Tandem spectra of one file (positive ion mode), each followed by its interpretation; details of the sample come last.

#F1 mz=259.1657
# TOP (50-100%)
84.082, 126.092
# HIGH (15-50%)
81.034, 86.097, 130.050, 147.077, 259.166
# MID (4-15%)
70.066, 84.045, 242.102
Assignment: Ion C12H23N2O4+, likely [M+H]+ of C12H22N2O4; structure open. It comes off at 65 s.
Peak assignments: 70.066 = C4H8N+ | 81.034 = C5H5O+ | 84.045 = C4H6NO+ | 84.082 = C5H10N+ | 86.097 = C5H12N+ | 126.092 = C7H12NO+ | 130.050 = C5H8NO3+ | 147.077 = C5H11N2O3+ | 259.166 = C12H23N2O4+ (precursor)

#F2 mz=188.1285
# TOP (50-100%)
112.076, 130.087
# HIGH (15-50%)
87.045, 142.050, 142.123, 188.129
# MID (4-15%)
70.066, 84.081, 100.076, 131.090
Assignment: Ion C9H18NO3+, likely [M+H]+ of C9H17NO3; structure open. It comes off at 66 s.
Peak assignments: 70.066 = C4H8N+ | 84.081 = C5H10N+ | 87.045 = C4H7O2+ | 100.076 = C5H10NO+ (loss of C4H8O2) | 112.076 = C6H10NO+ (loss of C3H8O2) | 130.087 = C6H12NO2+ (loss of C3H6O) | 142.123 = C8H16NO+ (loss of CH2O2) | 188.129 = C9H18NO3+ (precursor)

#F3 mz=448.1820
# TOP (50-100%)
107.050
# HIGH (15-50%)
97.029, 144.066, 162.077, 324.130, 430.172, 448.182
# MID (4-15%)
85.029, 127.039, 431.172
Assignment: Ion formula C19H30NO11+; adduct and structure open. It comes off at 66 s.
Peak assignments: 85.029 = C4H5O2+ | 97.029 = C5H5O2+ | 107.050 = C7H7O+ | 127.039 = C6H7O3+ | 144.066 = C6H10NO3+ | 162.077 = C6H12NO4+ | 324.130 = C12H22NO9+ | 430.172 = C19H28NO10+ (loss of H2O) | 448.182 = C19H30NO11+ (precursor)

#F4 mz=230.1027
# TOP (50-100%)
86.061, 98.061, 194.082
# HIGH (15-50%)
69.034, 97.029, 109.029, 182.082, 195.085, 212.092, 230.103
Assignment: Ion formula C10H16NO5+; adduct and structure open. It comes off at 66 s.
Peak assignments: 69.034 = C4H5O+ | 86.061 = C4H8NO+ | 97.029 = C5H5O2+ | 98.061 = C5H8NO+ | 109.029 = C6H5O2+ | 182.082 = C9H12NO3+ (loss of CH4O2) | 194.082 = C10H12NO3+ (loss of 2 H2O) | 212.092 = C10H14NO4+ (loss of H2O) | 230.103 = C10H16NO5+ (precursor)

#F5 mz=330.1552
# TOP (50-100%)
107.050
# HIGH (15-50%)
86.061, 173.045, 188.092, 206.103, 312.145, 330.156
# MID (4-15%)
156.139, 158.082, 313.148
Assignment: Ion formula C15H24NO7+; adduct and structure open. It comes off at 64 s.
Peak assignments: 86.061 = C4H8NO+ | 107.050 = C7H7O+ | 156.139 = C9H18NO+ | 158.082 = C7H12NO3+ | 173.045 = C7H9O5+ | 188.092 = C8H14NO4+ | 206.103 = C8H16NO5+ | 312.145 = C15H22NO6+ (loss of H2O) | 330.156 = C15H24NO7+ (precursor)

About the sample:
Organism or sample type: Cyrtopodium glutiniferum
Mass spectrometer: Q Exactive Plus
Study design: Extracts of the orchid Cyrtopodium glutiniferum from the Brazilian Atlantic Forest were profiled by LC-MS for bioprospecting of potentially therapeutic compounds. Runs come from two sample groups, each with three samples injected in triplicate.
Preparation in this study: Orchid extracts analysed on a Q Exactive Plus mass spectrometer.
Title: Cyrtopodium glutiniferum Atlantic Forest
MassIVE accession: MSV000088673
